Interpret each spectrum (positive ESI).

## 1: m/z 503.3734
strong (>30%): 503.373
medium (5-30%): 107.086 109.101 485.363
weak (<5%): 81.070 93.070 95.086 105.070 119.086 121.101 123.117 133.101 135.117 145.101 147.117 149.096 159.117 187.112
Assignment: Composition C31H51O5+; not identified further. Retention 5.1 min.

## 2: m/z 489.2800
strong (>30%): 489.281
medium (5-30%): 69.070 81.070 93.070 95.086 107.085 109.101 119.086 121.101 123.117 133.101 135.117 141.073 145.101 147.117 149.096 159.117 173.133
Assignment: Composition C21H46O10P+; not identified further. Another ion of the same compound would help confirm this. Retention 5.1 min.

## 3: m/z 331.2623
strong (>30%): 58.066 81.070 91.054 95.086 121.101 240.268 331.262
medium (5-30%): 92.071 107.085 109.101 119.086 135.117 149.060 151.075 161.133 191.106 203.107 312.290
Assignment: Composition C22H35O2+; not identified further. Retention 5.3 min.

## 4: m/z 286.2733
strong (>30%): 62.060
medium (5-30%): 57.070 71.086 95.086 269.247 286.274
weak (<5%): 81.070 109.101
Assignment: Level 2: Pentadecanoyl Ethanolamide | C17H35NO2 | [M+H]+ | CCCCCCCCCCCCCCC(=O)NCCO Lipid shorthand: NAE 15:0. Chain, branch and double-bond positions are not determined. Belongs to Organic nitrogen compounds > Organonitrogen compounds. Retention 5.4 min.

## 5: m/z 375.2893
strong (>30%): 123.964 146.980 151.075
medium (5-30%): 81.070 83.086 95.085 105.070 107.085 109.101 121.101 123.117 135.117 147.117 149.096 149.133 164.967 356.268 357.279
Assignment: Main product ions: 357.279 C24H37O2+, 151.075 C9H11O2+, 95.085 C7H11+. Composition C24H39O3+; not identified further. Retention 5.6 min.

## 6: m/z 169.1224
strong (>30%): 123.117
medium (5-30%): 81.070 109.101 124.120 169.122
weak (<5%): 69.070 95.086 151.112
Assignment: Likely formula C10H16O2 ([M+H]+, ion C10H17O2+). Retention 5.7 min.
Chance of each structure for C10H16O2 [M+H]+: 38% Geranic acid, CC(C)=CCCC(C)=CC(=O)O; 11% CC1COC(=O)C2C(C)CCC12; 8% Chrysanthemic acid, CC(C)=CC1C(C(=O)O)C1(C)C; 4% 2-tert-butyl-4-methyl-2,3-dihydropyran-6-one, CC1=CC(=O)OC(C(C)(C)C)C1; 3% 6,6-dimethyl-3-propan-2-ylideneoxan-2-one, CC(C)=C1CCC(C)(C)OC1=O; 36% not listed

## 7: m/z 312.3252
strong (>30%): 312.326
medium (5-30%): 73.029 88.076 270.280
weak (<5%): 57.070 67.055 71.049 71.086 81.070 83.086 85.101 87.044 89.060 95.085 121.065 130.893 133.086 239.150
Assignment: Likely formula C20H41NO ([M+H]+, ion C20H42NO+). Retention 5.9 min.
Chance of each structure for C20H41NO [M+H]+: 34% N-hexadecylbutanamide, CCCCCCCCCCCCCCCCNC(=O)CCC; 4% N-hexadecyl-2-methylpropanamide, CCCCCCCCCCCCCCCCNC(=O)C(C)C; 62% not listed

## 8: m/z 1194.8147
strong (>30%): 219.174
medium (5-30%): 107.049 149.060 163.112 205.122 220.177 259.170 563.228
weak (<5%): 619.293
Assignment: Assigned ions: 219.174 C15H23O+, 163.112 C11H15O+, 107.049 C7H7O+. C73H108O12, seen as [M+NH4]+; assigned to Antioxidant 1010, CC(C)(C)c1cc(CCC(=O)OCC(COC(=O)CCc2cc(C(C)(C)C)c(O)c(C(C)(C)C)c2)(COC(=O)CCc2cc(C(C)(C)C)c(O)c(C(C)(C)C)c2)COC(=O)CCc2cc(C(C)(C)C)c(O)c(C(C)(C)C)c2)cc(C(C)(C)C)c1O. Retention 6.6 min.
Chance of each structure for C73H108O12 [M+NH4]+: 90% Antioxidant 1010, CC(C)(C)c1cc(CCC(=O)OCC(COC(=O)CCc2cc(C(C)(C)C)c(O)c(C(C)(C)C)c2)(COC(=O)CCc2cc(C(C)(C)C)c(O)c(C(C)(C)C)c2)COC(=O)CCc2cc(C(C)(C)C)c(O)c(C(C)(C)C)c2)cc(C(C)(C)C)c1O; 10% not listed

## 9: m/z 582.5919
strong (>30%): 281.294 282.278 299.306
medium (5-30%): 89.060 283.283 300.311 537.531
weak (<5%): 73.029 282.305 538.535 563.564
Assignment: Composition C36H76N3O2+; not identified further. Another ion of the same compound would help confirm this. Retention 7.4 min.

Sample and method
Organism: Rattus norvegicus
MS platform: Q Exactive
Material: feces
Project: ONR RatStudy
Tags: Sleep Deprivation
Accession: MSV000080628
